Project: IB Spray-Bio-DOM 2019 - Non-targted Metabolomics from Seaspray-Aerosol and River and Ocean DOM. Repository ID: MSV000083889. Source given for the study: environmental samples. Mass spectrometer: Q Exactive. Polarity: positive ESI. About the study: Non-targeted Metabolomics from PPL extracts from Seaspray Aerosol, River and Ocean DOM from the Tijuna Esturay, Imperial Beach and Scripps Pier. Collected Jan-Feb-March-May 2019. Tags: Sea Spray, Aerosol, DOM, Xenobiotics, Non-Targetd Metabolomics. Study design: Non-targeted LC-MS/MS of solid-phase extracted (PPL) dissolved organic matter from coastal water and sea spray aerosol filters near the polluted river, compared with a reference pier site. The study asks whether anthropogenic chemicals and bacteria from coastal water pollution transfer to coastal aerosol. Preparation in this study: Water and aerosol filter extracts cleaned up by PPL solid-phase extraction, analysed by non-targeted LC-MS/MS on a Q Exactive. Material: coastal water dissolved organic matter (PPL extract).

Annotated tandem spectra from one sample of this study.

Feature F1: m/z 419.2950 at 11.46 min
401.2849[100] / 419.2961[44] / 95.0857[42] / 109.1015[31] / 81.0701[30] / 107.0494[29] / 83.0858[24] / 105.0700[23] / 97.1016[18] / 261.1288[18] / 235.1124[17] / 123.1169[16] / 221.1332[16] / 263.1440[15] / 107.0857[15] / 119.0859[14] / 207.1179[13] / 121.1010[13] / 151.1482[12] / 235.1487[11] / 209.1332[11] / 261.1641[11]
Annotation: Composition C29H39O2+; not identified further.
Assigned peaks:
- 81.0701 C6H9+
- 83.0858 C6H11+
- 95.0857 C7H11+
- 97.1016 C7H13+
- 105.0700 C8H9+
- 107.0494 C7H7O+
- 107.0857 C8H11+
- 109.1015 C8H13+
- 119.0859 C9H11+
- 121.1010 C9H13+
- 123.1169 C9H15+
- 151.1482 C11H19+
- 207.1179 C16H15+
- 209.1332 C16H17+
- 221.1332 C17H17+
- 235.1124 C17H15O+
- 235.1487 C18H19+
- 261.1288 C19H17O+
- 261.1641 C20H21+
- 263.1440 C19H19O+
- 401.2849 C29H37O+
- 419.2961 C29H39O2+ (precursor)

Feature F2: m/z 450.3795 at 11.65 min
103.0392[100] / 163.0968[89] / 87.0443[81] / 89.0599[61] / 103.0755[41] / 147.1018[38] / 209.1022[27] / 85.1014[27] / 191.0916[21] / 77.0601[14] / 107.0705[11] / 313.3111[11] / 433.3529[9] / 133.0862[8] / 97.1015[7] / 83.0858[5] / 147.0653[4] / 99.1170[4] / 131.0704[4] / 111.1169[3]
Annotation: Likely formula C24H48O6 ([M+NH4]+, ion C24H52NO6+).
Ranked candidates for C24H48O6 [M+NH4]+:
- 2-[2-[2-(2-hexadecoxyethoxy)ethoxy]ethoxy]acetic acid, CCCCCCCCCCCCCCCCOCCOCCOCCOCC(=O)O 28%
- CCCCCCCCCCCCCCCCOC(=O)COCCOCCOCCO (in silico) 4%
- not listed 68%
Assigned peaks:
- 77.0601 C3H9O2+
- 83.0858 C6H11+
- 85.1014 C6H13+
- 87.0443 C4H7O2+
- 97.1015 C7H13+
- 103.0392 C4H7O3+
- 103.0755 C5H11O2+
- 107.0705 C4H11O3+
- 147.0653 C6H11O4+
- 147.1018 C7H15O3+
- 163.0968 C7H15O4+
- 191.0916 C8H15O5+
- 209.1022 C8H17O6+
- 313.3111 C20H41O2+
- 433.3529 C24H49O6+

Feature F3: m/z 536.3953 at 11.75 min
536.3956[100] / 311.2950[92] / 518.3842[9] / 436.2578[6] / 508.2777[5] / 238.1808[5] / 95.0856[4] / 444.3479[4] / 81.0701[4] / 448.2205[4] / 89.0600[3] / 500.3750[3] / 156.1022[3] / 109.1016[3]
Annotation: Tentative composition C31H54NO6+.
Assigned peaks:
- 95.0856 C7H11+
- 238.1808 C14H24NO2+
- 311.2950 C20H39O2+
- 444.3479 C28H46NO3+
- 518.3842 C31H52NO5+
- 536.3956 C31H54NO6+ (precursor)

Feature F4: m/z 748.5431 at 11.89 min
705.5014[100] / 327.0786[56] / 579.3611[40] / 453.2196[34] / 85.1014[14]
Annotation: Unknown.

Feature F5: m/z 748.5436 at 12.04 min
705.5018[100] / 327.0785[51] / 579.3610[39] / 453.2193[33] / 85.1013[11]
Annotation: Not annotated.

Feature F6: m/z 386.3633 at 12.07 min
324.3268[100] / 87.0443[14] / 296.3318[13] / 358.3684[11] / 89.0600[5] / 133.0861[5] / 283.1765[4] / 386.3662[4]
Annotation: Likely formula C23H47NO3 ([M+H]+, ion C23H48NO3+).
Ranked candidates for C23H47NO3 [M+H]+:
- CCCCCCCCCCCCCCCCCCN(C=O)CCOCCO (in silico) 16%
- not listed 84%
Assigned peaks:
- 87.0443 C4H7O2+
- 296.3318 C20H42N+
- 324.3268 C21H42NO+
- 358.3684 C22H48NO2+
- 386.3662 C23H48NO3+ (precursor)

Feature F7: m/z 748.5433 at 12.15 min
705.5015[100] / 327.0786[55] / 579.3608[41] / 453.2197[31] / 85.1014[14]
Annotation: Unknown.

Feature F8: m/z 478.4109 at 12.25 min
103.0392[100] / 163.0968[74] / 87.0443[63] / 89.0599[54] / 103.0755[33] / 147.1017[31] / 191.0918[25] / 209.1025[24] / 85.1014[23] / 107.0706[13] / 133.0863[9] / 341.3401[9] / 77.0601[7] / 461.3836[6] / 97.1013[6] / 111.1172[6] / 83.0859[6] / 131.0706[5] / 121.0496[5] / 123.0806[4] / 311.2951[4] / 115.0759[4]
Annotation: Likely formula C26H52O6 ([M+NH4]+, ion C26H56NO6+).
Ranked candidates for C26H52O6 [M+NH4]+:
- 2-[2-[2-(2-octadecoxyethoxy)ethoxy]ethoxy]acetic acid, CCCCCCCCCCCCCCCCCCOCCOCCOCCOCC(=O)O 23%
- not listed 77%
Assigned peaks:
- 77.0601 C3H9O2+
- 83.0859 C6H11+
- 85.1014 C6H13+
- 87.0443 C4H7O2+
- 97.1013 C7H13+
- 103.0392 C4H7O3+
- 103.0755 C5H11O2+
- 107.0706 C4H11O3+
- 111.1172 C8H15+
- 121.0496 C4H9O4+
- 123.0806 C8H11O+
- 131.0706 C6H11O3+
- 147.1017 C7H15O3+
- 163.0968 C7H15O4+
- 191.0918 C8H15O5+
- 209.1025 C8H17O6+
- 461.3836 C26H53O6+
